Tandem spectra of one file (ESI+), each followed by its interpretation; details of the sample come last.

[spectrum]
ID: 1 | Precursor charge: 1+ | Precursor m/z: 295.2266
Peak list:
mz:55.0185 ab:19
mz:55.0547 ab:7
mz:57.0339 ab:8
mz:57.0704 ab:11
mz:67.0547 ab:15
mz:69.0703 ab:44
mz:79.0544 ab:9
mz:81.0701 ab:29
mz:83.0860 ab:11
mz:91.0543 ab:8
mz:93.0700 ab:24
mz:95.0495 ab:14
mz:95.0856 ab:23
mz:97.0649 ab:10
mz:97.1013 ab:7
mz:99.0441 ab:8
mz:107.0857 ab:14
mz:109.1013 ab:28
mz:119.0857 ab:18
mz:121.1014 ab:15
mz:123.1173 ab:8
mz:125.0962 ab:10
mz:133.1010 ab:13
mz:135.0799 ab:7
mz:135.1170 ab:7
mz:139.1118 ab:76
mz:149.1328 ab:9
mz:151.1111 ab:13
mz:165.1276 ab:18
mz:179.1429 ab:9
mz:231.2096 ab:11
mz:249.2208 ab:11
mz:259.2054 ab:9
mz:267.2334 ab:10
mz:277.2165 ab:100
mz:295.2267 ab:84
Composition C18H31O3+; not identified further. RT 10.8 min.
Peak assignments: m/z 55.0185 C3H3O+; m/z 55.0547 C4H7+; m/z 57.0339 C3H5O+; m/z 57.0704 C4H9+; m/z 67.0547 C5H7+; m/z 69.0703 C5H9+; m/z 79.0544 C6H7+; m/z 81.0701 C6H9+; m/z 83.0860 C6H11+; m/z 91.0543 C7H7+; m/z 93.0700 C7H9+; m/z 95.0495 C6H7O+; m/z 95.0856 C7H11+; m/z 97.0649 C6H9O+; m/z 97.1013 C7H13+; m/z 99.0441 C5H7O2+; m/z 107.0857 C8H11+; m/z 109.1013 C8H13+; m/z 119.0857 C9H11+; m/z 121.1014 C9H13+; m/z 123.1173 C9H15+; m/z 125.0962 C8H13O+; m/z 133.1010 C10H13+; m/z 135.0799 C9H11O+; m/z 135.1170 C10H15+; m/z 139.1118 C9H15O+; m/z 149.1328 C11H17+; m/z 151.1111 C10H15O+; m/z 165.1276 C11H17O+; m/z 179.1429 C12H19O+; m/z 249.2208 C17H29O+ (CH2O2 lost); m/z 259.2054 C18H27O+ (2 H2O lost); m/z 277.2165 C18H29O2+ (H2O lost); m/z 295.2267 C18H31O3+ precursor

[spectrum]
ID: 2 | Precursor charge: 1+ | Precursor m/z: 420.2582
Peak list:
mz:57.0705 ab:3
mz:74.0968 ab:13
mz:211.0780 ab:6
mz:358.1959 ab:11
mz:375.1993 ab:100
No annotation. RT 10.6 min.

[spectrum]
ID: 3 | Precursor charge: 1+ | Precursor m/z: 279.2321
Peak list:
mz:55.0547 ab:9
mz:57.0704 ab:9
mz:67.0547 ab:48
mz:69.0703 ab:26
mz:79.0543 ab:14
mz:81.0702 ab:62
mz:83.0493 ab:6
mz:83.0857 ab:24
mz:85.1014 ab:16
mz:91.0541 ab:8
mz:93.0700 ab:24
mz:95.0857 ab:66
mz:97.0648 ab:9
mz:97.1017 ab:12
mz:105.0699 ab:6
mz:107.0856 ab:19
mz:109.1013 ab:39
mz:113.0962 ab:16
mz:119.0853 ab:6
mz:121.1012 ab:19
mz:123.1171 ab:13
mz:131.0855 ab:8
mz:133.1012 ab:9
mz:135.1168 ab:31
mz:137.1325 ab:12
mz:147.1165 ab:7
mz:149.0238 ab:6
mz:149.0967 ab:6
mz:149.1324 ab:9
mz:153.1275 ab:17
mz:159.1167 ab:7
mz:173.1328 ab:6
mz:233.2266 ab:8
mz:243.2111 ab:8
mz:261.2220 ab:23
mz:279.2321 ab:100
Composition C18H31O2+; not identified further. Class: Fatty Acyls. RT 10.5 min.
Peak assignments: m/z 55.0547 C4H7+; m/z 57.0704 C4H9+; m/z 67.0547 C5H7+; m/z 69.0703 C5H9+; m/z 79.0543 C6H7+; m/z 81.0702 C6H9+; m/z 83.0493 C5H7O+; m/z 83.0857 C6H11+; m/z 85.1014 C6H13+; m/z 91.0541 C7H7+; m/z 93.0700 C7H9+; m/z 95.0857 C7H11+; m/z 97.0648 C6H9O+; m/z 97.1017 C7H13+; m/z 105.0699 C8H9+; m/z 107.0856 C8H11+; m/z 109.1013 C8H13+; m/z 113.0962 C7H13O+; m/z 119.0853 C9H11+; m/z 121.1012 C9H13+; m/z 123.1171 C9H15+; m/z 131.0855 C10H11+; m/z 133.1012 C10H13+; m/z 135.1168 C10H15+; m/z 137.1325 C10H17+; m/z 147.1165 C11H15+; m/z 149.0967 C10H13O+; m/z 149.1324 C11H17+; m/z 153.1275 C10H17O+; m/z 233.2266 C17H29+ (CH2O2 lost); m/z 243.2111 C18H27+ (2 H2O lost); m/z 261.2220 C18H29O+ (H2O lost); m/z 279.2321 C18H31O2+ precursor

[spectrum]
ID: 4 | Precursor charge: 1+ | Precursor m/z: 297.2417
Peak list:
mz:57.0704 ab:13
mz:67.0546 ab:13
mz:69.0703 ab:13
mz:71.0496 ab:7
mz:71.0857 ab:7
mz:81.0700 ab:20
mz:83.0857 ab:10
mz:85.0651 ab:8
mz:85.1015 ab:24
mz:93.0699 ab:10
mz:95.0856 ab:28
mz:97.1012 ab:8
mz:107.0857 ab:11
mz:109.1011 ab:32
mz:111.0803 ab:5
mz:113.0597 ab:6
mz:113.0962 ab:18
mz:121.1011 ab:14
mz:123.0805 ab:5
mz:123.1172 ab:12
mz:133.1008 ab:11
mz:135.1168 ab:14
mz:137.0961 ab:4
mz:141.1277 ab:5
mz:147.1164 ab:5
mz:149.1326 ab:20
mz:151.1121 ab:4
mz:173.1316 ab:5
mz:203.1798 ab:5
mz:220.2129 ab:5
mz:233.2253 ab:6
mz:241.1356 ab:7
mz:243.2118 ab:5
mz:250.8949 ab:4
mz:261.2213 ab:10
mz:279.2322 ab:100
Tentative composition C18H33O3+. RT 11.0 min.
Peak assignments: m/z 57.0704 C4H9+; m/z 67.0546 C5H7+; m/z 69.0703 C5H9+; m/z 71.0496 C4H7O+; m/z 71.0857 C5H11+; m/z 81.0700 C6H9+; m/z 83.0857 C6H11+; m/z 85.0651 C5H9O+; m/z 85.1015 C6H13+; m/z 93.0699 C7H9+; m/z 95.0856 C7H11+; m/z 97.1012 C7H13+; m/z 107.0857 C8H11+; m/z 109.1011 C8H13+; m/z 111.0803 C7H11O+; m/z 113.0597 C6H9O2+; m/z 113.0962 C7H13O+; m/z 121.1011 C9H13+; m/z 123.0805 C8H11O+; m/z 123.1172 C9H15+; m/z 133.1008 C10H13+; m/z 135.1168 C10H15+; m/z 137.0961 C9H13O+; m/z 141.1277 C9H17O+; m/z 147.1164 C11H15+; m/z 149.1326 C11H17+; m/z 151.1121 C10H15O+; m/z 203.1798 C15H23+ (C3H10O3 lost); m/z 243.2118 C18H27+ (3 H2O lost); m/z 261.2213 C18H29O+ (2 H2O lost); m/z 279.2322 C18H31O2+ (H2O lost)

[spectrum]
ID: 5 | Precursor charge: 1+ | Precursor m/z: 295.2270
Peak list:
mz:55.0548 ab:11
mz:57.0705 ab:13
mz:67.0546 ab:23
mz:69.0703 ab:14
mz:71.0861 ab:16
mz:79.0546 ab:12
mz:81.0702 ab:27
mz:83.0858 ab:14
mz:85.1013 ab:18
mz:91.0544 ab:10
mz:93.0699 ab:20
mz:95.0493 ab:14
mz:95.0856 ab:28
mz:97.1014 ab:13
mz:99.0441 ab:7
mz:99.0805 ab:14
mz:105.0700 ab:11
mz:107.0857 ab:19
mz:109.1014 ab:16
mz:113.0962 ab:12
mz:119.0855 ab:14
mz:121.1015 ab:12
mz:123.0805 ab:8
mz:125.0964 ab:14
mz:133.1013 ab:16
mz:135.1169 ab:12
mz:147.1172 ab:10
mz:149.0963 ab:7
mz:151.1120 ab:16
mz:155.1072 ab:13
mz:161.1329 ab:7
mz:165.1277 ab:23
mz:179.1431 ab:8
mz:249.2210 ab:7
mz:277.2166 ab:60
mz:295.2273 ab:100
Composition C18H31O3+; not identified further. RT 10.5 min.
Peak assignments: m/z 55.0548 C4H7+; m/z 57.0705 C4H9+; m/z 67.0546 C5H7+; m/z 69.0703 C5H9+; m/z 71.0861 C5H11+; m/z 79.0546 C6H7+; m/z 81.0702 C6H9+; m/z 83.0858 C6H11+; m/z 85.1013 C6H13+; m/z 91.0544 C7H7+; m/z 93.0699 C7H9+; m/z 95.0493 C6H7O+; m/z 95.0856 C7H11+; m/z 97.1014 C7H13+; m/z 99.0441 C5H7O2+; m/z 99.0805 C6H11O+; m/z 105.0700 C8H9+; m/z 107.0857 C8H11+; m/z 109.1014 C8H13+; m/z 113.0962 C7H13O+; m/z 119.0855 C9H11+; m/z 121.1015 C9H13+; m/z 123.0805 C8H11O+; m/z 125.0964 C8H13O+; m/z 133.1013 C10H13+; m/z 135.1169 C10H15+; m/z 147.1172 C11H15+; m/z 149.0963 C10H13O+; m/z 151.1120 C10H15O+; m/z 155.1072 C9H15O2+; m/z 161.1329 C12H17+; m/z 165.1277 C11H17O+; m/z 179.1431 C12H19O+; m/z 249.2210 C17H29O+ (CH2O2 lost); m/z 277.2166 C18H29O2+ (H2O lost); m/z 295.2273 C18H31O3+ precursor

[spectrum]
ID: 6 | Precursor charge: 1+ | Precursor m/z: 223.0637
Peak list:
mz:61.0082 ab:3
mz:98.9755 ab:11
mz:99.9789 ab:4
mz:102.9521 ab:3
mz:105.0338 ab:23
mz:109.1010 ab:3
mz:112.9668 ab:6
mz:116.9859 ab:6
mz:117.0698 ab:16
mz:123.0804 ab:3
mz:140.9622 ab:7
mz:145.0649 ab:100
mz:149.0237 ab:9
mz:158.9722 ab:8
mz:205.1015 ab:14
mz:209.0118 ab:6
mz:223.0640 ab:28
No confident match or formula. RT 10.6 min.

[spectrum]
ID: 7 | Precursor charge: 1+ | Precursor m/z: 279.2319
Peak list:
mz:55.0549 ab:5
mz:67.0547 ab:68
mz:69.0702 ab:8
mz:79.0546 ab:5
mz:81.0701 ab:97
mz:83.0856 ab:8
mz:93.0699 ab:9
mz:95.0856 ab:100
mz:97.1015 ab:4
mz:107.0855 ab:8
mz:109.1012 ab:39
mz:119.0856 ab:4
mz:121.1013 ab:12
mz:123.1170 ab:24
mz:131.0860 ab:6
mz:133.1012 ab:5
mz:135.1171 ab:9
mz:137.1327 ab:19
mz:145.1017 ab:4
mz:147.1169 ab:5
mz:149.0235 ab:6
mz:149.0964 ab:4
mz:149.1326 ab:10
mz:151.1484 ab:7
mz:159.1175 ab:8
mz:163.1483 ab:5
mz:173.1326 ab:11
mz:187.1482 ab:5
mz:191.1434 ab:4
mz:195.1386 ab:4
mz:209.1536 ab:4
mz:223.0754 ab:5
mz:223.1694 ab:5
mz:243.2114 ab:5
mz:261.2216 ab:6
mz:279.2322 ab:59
Composition C18H31O2+; not identified further. Class: Fatty Acyls. RT 11.1 min.
Peak assignments: m/z 55.0549 C4H7+; m/z 67.0547 C5H7+; m/z 69.0702 C5H9+; m/z 79.0546 C6H7+; m/z 81.0701 C6H9+; m/z 83.0856 C6H11+; m/z 93.0699 C7H9+; m/z 95.0856 C7H11+; m/z 97.1015 C7H13+; m/z 107.0855 C8H11+; m/z 109.1012 C8H13+; m/z 119.0856 C9H11+; m/z 121.1013 C9H13+; m/z 123.1170 C9H15+; m/z 131.0860 C10H11+; m/z 133.1012 C10H13+; m/z 135.1171 C10H15+; m/z 137.1327 C10H17+; m/z 145.1017 C11H13+; m/z 147.1169 C11H15+; m/z 149.1326 C11H17+; m/z 151.1484 C11H19+; m/z 163.1483 C12H19+; m/z 223.1694 C14H23O2+ (C4H8 lost); m/z 243.2114 C18H27+ (2 H2O lost); m/z 261.2216 C18H29O+ (H2O lost); m/z 279.2322 C18H31O2+ precursor

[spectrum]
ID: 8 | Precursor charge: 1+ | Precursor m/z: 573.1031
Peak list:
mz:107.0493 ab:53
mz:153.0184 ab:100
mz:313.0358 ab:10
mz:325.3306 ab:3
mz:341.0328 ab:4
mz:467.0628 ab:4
Composition C30H21O12+; not identified further. RT 10.4 min.
Peak assignments: m/z 107.0493 C7H7O+; m/z 153.0184 C7H5O4+

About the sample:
Organism or sample type: Roseburia inulinivorans
Instrument: Q Exactive
Study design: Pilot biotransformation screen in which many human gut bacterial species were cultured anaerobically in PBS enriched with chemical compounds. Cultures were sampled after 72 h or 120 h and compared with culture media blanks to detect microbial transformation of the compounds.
Run details: method: reverse phase C18, positive mode, Q Exactive; material: bacterial culture; medium: PBS 1x enriched with chemical compounds; extract: methanol-water 1:1; setting: anaerobic; time: 72 h
Title: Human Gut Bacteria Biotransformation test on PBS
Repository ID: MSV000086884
